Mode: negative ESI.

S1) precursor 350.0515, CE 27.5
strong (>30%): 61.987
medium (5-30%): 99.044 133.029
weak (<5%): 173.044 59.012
Unassigned.

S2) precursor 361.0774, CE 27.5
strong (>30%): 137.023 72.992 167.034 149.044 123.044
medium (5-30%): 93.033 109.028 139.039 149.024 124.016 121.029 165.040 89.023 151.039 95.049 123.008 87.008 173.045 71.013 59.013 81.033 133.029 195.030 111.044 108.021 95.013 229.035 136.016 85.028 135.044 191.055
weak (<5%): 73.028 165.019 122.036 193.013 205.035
Composition C14H17O11-; not identified further. Confidence 0.90.
Assigned peaks: 229.035 C9H9O7-; 205.035 C7H9O7-; 195.030 C9H7O5-; 193.013 C9H5O5-; 191.055 C7H11O6-; 173.045 C7H9O5-; 167.034 C8H7O4-; 165.040 C5H9O6-; 165.019 C8H5O4-; 151.039 C8H7O3-; 149.024 C8H5O3-; 139.039 C7H7O3-; 137.023 C7H5O3-; 133.029 C8H5O2-; 124.016 C6H4O3-•; 123.044 C7H7O2-; 121.029 C7H5O2-; 111.044 C6H7O2-; 95.013 C5H3O2-; 87.008 C3H3O3-

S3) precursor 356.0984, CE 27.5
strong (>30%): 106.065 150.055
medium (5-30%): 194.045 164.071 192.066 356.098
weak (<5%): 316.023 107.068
Unknown.

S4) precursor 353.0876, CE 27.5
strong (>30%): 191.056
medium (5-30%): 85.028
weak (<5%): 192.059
Level 2: Chlorogenic Acid | C16H18O9 | [M-H]- | O=C(C=Cc1ccc(O)c(O)c1)OC1CC(O)(C(=O)O)CC(O)C1O The isomer 1-Caffeoylquinic acid (O=C(C=Cc1ccc(O)c(O)c1)OC1(C(=O)O)CC(O)C(O)C(O)C1) fits about as well.
Assigned peaks: 191.056 C7H11O6-

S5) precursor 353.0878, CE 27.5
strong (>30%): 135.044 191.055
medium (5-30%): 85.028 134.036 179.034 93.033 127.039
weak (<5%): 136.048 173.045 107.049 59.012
Chlorogenic Acid, C16H18O9, [M-H]-, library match (level 2). SMILES O=C(C=Cc1ccc(O)c(O)c1)OC1CC(O)(C(=O)O)CC(O)C1O Alternative with the same formula: Cryptochlorogenic acid (O=C(C=Cc1ccc(O)c(O)c1)OC1C(O)CC(O)(C(=O)O)CC1O).
Assigned peaks: 191.055 C7H11O6-; 179.034 C9H7O4-; 173.045 C7H9O5-; 135.044 C8H7O2-; 134.036 C8H6O2-•; 127.039 C6H7O3-

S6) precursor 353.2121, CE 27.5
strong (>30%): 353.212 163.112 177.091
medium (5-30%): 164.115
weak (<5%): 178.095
Likely formula C23H30O3 ([M-H]-, ion C23H29O3-). Likely class: Benzene and substituted derivatives. Confidence 1.00.
Assigned peaks: 353.212 precursor; 177.091 C11H13O2-; 163.112 C11H15O-
Structure candidates for C23H30O3 [M-H]-, most likely first: Cc1cc(Cc2cc(C)cc(C(C)(C)C=O)c2O)c(O)c(C(C)(C)C)c1 (in silico), p=0.10; Cc1cc(C(C)(C)C)cc(Cc2cc(C(C)(C)C)cc(C=O)c2O)c1O, p=0.09; Cc1cc(Cc2cc(C=O)cc(C(C)(C)C)c2O)c(O)c(C(C)(C)C)c1 (in silico), p=0.04; bis(3-tert-butyl-2-hydroxy-5-methylphenyl)methanone, Cc1cc(C(=O)c2cc(C)cc(C(C)(C)C)c2O)c(O)c(C(C)(C)C)c1, p=0.03; other, p=0.74

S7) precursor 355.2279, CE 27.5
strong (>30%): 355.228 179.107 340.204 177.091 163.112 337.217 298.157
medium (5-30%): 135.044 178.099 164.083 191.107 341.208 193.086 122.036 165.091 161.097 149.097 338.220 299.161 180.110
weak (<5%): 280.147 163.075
Likely formula C23H32O3 ([M-H]-, ion C23H31O3-). Confidence 0.99.
Assigned peaks: 355.228 precursor; 340.204 C22H28O3-•; 337.217 C23H29O2- (H2O lost); 298.157 C19H22O3-•; 193.086 C11H13O3-; 191.107 C12H15O2-; 179.107 C11H15O2-; 178.099 C11H14O2-•; 177.091 C11H13O2-; 165.091 C10H13O2-; 164.083 C10H12O2-•; 163.112 C11H15O-; 161.097 C11H13O-; 149.097 C10H13O-; 135.044 C8H7O2-; 122.036 C7H6O2-•

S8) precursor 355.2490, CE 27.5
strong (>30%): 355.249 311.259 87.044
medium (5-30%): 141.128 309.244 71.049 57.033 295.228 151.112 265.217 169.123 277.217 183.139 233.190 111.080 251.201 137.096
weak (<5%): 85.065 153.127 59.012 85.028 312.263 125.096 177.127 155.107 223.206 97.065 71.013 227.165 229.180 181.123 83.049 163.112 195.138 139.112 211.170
Composition C20H35O5-; not identified further. Confidence 1.00.
Assigned peaks: 355.249 precursor; 311.259 C19H35O3- (CO2 lost); 309.244 C19H33O3- (CH2O2 lost); 295.228 C18H31O3- (C2H4O2 lost); 277.217 C18H29O2- (C2H6O3 lost); 265.217 C17H29O2- (C3H6O3 lost); 251.201 C16H27O2-; 233.190 C16H25O-; 229.180 C13H25O3-; 227.165 C13H23O3-; 223.206 C15H27O-; 211.170 C13H23O2-; 195.138 C12H19O2-; 183.139 C11H19O2-; 181.123 C11H17O2-; 177.127 C12H17O-; 169.123 C10H17O2-; 163.112 C11H15O-; 155.107 C9H15O2-; 153.127 C10H17O-; 151.112 C10H15O-; 141.128 C9H17O-; 139.112 C9H15O-; 137.096 C9H13O-

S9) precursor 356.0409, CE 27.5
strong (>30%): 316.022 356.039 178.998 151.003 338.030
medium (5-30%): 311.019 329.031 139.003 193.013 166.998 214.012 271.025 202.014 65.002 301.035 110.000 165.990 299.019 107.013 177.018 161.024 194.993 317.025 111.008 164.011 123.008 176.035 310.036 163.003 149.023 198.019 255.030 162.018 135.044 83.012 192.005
Composition C17H10NO8-; not identified further. Confidence 0.99.
Assigned peaks: 356.039 precursor; 329.031 C16H9O8- (HCN lost); 316.022 C15H8O8-•; 301.035 C15H9O7- (C2HNO lost); 177.018 C9H5O4-; 176.035 C9H6NO3-; 161.024 C9H5O3-

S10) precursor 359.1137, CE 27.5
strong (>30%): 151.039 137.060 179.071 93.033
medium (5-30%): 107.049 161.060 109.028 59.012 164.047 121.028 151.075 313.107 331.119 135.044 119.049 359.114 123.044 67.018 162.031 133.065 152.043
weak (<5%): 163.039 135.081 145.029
Composition C19H19O7-; not identified further. Confidence 0.90.
Assigned peaks: 359.114 precursor; 331.119 C18H19O6- (CO lost); 313.107 C18H17O5- (CH2O2 lost); 179.071 C10H11O3-; 164.047 C9H8O3-•; 163.039 C9H7O3-; 161.060 C10H9O2-; 151.039 C8H7O3-; 145.029 C9H5O2-; 137.060 C8H9O2-; 135.081 C9H11O-; 135.044 C8H7O2-; 123.044 C7H7O2-; 119.049 C8H7O-

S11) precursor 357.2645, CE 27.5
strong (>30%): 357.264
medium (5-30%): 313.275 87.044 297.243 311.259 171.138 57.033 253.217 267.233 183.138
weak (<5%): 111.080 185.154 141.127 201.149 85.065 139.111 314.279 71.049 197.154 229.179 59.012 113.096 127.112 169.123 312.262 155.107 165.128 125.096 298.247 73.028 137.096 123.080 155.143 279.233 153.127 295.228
Composition C20H37O5-; not identified further. Confidence 0.99.
Assigned peaks: 357.264 precursor; 313.275 C19H37O3- (CO2 lost); 311.259 C19H35O3- (CH2O2 lost); 297.243 C18H33O3- (C2H4O2 lost); 295.228 C18H31O3- (C2H6O2 lost); 279.233 C18H31O2- (C2H6O3 lost); 267.233 C17H31O2- (C3H6O3 lost); 253.217 C16H29O2-; 201.149 C11H21O3-; 197.154 C12H21O2-; 185.154 C11H21O2-; 183.138 C11H19O2-; 171.138 C10H19O2-; 169.123 C10H17O2-; 165.128 C11H17O-; 155.143 C10H19O-; 155.107 C9H15O2-; 153.127 C10H17O-; 141.127 C9H17O-; 137.096 C9H13O-; 125.096 C8H13O-; 113.096 C7H13O-

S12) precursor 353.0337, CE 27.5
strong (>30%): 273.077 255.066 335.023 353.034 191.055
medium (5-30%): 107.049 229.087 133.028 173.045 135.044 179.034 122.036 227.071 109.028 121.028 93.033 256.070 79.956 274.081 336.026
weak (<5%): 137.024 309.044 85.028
Likely formula C15H14O8S ([M-H]-, ion C15H13O8S-). Confidence 0.99.
Assigned peaks: 353.034 precursor; 335.023 C15H11O7S- (H2O lost); 309.044 C14H13O6S- (CO2 lost); 273.077 C15H13O5- (SO3 lost); 255.066 C15H11O4- (H2O4S lost); 229.087 C14H13O3-; 227.071 C14H11O3-; 179.034 C9H7O4-; 173.045 C7H9O5-; 137.024 C7H5O3-; 135.044 C8H7O2-; 133.028 C8H5O2-; 122.036 C7H6O2-•; 121.028 C7H5O2-

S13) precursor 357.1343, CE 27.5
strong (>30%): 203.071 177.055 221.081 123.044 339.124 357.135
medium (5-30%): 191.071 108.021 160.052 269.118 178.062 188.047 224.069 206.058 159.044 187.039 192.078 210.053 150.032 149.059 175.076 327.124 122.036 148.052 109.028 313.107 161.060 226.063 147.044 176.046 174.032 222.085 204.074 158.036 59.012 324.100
Likely formula C20H22O6 ([M-H]-, ion C20H21O6-). Confidence 0.99.
Assigned peaks: 357.135 precursor; 339.124 C20H19O5- (H2O lost); 327.124 C19H19O5- (CH2O lost); 313.107 C18H17O5- (C2H4O lost); 269.118 C17H17O3- (C3H4O3 lost); 224.069 C11H12O5-•; 221.081 C12H13O4-; 206.058 C11H10O4-•; 203.071 C12H11O3-; 192.078 C11H12O3-•; 191.071 C11H11O3-; 188.047 C11H8O3-•; 187.039 C11H7O3-; 178.062 C10H10O3-•; 177.055 C10H9O3-; 175.076 C11H11O2-; 160.052 C10H8O2-•; 159.044 C10H7O2-; 147.044 C9H7O2-; 123.044 C7H7O2-

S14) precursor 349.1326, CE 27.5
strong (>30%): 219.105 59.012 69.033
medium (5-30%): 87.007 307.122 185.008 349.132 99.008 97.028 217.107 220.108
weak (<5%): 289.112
Unknown.

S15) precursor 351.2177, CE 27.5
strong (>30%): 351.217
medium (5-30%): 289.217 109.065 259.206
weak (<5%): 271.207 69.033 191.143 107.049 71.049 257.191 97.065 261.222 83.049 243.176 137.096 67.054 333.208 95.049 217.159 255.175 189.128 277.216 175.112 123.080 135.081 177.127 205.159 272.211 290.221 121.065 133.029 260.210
Likely formula C20H32O5 ([M-H]-, ion C20H31O5-). Confidence 1.00.
Assigned peaks: 351.217 precursor; 333.208 C20H29O4- (H2O lost); 289.217 C19H29O2- (CH2O3 lost); 277.216 C18H29O2- (C2H2O3 lost); 271.207 C19H27O- (CH4O4 lost); 261.222 C18H29O- (C2H2O4 lost); 259.206 C18H27O- (C2H4O4 lost); 257.191 C18H25O- (C2H6O4 lost); 255.175 C18H23O- (C2H8O4 lost); 243.176 C17H23O-; 217.159 C15H21O-; 205.159 C14H21O-; 191.143 C13H19O-; 189.128 C13H17O-; 177.127 C12H17O-; 175.112 C12H15O-; 137.096 C9H13O-; 135.081 C9H11O-; 133.029 C8H5O2-

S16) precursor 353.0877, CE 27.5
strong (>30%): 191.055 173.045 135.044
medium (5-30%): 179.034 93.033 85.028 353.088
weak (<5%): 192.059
Putatively Cryptochlorogenic acid (C16H18O9, [M-H]-): O=C(C=Cc1ccc(O)c(O)c1)OC1C(O)CC(O)(C(=O)O)CC1O.
Assigned peaks: 353.088 precursor; 191.055 C7H11O6- quinate; 179.034 C9H7O4- caffeate; 173.045 C7H9O5- (piece *C1C(O)CC(O)(C(=O)O)CC1O); 135.044 C8H7O2- (piece *C=Cc1ccc(O)c(O)c1)

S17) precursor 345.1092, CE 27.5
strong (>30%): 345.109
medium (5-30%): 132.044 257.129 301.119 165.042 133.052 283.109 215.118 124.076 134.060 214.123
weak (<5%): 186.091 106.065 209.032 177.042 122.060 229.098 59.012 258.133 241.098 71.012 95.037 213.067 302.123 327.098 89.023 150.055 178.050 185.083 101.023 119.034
Likely formula C17H18N2O6 ([M-H]-, ion C17H17N2O6-). Confidence 0.98.
Assigned peaks: 345.109 precursor; 327.098 C17H15N2O5- (H2O lost); 301.119 C16H17N2O4- (CO2 lost); 283.109 C16H15N2O3- (CH2O3 lost); 257.129 C15H17N2O2- (C2O4 lost); 241.098 C14H13N2O2-; 229.098 C13H13N2O2-; 215.118 C13H15N2O-; 214.123 C14H16NO-; 213.067 C12H9N2O2-; 209.032 C9H7NO5-•; 186.091 C12H12NO-; 177.042 C9H7NO3-•; 165.042 C8H7NO3-•; 134.060 C8H8NO-; 133.052 C8H7NO-•; 132.044 C8H6NO-; 124.076 C7H10NO-; 119.034 C4H7O4-

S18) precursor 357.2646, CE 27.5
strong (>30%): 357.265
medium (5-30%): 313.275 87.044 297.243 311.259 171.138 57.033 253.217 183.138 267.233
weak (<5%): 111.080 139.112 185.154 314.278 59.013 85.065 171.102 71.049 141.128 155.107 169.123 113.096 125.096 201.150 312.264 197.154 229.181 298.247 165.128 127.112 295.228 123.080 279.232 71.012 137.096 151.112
Composition C20H37O5-; not identified further. Confidence 0.99.
Assigned peaks: 357.265 precursor; 313.275 C19H37O3- (CO2 lost); 311.259 C19H35O3- (CH2O2 lost); 297.243 C18H33O3- (C2H4O2 lost); 295.228 C18H31O3- (C2H6O2 lost); 279.232 C18H31O2- (C2H6O3 lost); 267.233 C17H31O2- (C3H6O3 lost); 253.217 C16H29O2-; 229.181 C13H25O3-; 201.150 C11H21O3-; 197.154 C12H21O2-; 185.154 C11H21O2-; 183.138 C11H19O2-; 171.138 C10H19O2-; 171.102 C9H15O3-; 169.123 C10H17O2-; 165.128 C11H17O-; 155.107 C9H15O2-; 141.128 C9H17O-; 139.112 C9H15O-; 137.096 C9H13O-; 127.112 C8H15O-; 123.080 C8H11O-; 113.096 C7H13O-

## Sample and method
Source given for the study: Dioscorea bulbifera
MS platform: Q Exactive
Data set: Reference metabolome of Dioscorea bulbifera, several tissues, redundant spectra removed
